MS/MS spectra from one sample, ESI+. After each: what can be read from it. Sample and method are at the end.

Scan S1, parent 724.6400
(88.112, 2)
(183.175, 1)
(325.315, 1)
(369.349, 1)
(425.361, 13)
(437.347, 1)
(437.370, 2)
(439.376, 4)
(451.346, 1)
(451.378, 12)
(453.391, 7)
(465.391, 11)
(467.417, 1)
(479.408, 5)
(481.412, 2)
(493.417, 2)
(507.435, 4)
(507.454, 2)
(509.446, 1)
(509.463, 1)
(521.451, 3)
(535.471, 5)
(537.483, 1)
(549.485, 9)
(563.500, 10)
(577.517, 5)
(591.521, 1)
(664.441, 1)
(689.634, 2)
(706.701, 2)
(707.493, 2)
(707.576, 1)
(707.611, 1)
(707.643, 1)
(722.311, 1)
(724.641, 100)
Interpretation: The ion is C44H86NO6+. Confidence 1.00. RT = 558 s.
Peak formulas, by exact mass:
- 183.175 C12H23O+
- 425.361 C26H49O4+
- 439.376 C27H51O4+
- 451.378 C28H51O4+
- 479.408 C30H55O4+
- 535.471 C34H63O4+ loss of C10H23NO2
- 549.485 C35H65O4+ loss of C9H21NO2
- 577.517 C37H69O4+ loss of C7H17NO2
- 689.634 C44H83NO4+•
- 724.641 C44H86NO6+ precursor

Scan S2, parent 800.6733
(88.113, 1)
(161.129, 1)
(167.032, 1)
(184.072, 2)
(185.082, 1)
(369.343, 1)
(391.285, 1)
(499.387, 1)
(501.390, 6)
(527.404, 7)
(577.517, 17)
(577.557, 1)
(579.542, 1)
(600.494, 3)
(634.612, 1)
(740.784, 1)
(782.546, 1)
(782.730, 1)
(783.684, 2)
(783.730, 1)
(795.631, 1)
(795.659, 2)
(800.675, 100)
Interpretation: The ion is C48H91NNaO6+. Another ion of the same compound would help confirm this. Confidence 0.96. RT = 576 s.
Peak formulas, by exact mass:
- 167.032 C6H8NaO4+
- 391.285 C24H39O4+
- 501.390 C30H54NaO4+
- 577.557 C38H73O3+
- 600.494 C36H67NNaO4+
- 800.675 C48H91NNaO6+ precursor

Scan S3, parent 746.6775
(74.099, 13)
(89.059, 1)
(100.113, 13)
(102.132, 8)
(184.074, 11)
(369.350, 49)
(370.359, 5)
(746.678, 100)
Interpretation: Precursor ion composition C51H88NO2+; no structure assigned. RT = 630 s.
Peak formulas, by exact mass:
- 100.113 C6H14N+
- 746.678 C51H88NO2+ precursor

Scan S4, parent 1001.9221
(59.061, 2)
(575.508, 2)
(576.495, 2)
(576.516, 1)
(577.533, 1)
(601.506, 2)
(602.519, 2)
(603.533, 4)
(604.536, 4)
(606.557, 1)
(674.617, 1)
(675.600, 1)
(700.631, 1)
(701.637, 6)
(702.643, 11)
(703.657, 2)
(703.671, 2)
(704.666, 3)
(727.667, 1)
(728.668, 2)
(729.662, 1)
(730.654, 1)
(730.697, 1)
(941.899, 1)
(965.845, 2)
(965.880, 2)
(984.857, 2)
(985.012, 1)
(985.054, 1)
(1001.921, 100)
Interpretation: The ion is C63H121N2O6+. Another ion of the same compound would help confirm this. Confidence 0.92. RT = 677 s.
Peak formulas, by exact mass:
- 59.061 C2H7N2+
- 577.533 C36H69N2O3+
- 601.506 C38H67NO4+•
- 675.600 C42H79N2O4+
- 701.637 C41H85N2O6+
- 702.643 C45H84NO4+
- 703.671 C45H87N2O3+
- 730.697 C47H90N2O3+•
- 941.899 C61H117N2O4+ loss of C2H4O2
- 965.880 C63H115NO5+•
- 1001.921 C63H121N2O6+ precursor

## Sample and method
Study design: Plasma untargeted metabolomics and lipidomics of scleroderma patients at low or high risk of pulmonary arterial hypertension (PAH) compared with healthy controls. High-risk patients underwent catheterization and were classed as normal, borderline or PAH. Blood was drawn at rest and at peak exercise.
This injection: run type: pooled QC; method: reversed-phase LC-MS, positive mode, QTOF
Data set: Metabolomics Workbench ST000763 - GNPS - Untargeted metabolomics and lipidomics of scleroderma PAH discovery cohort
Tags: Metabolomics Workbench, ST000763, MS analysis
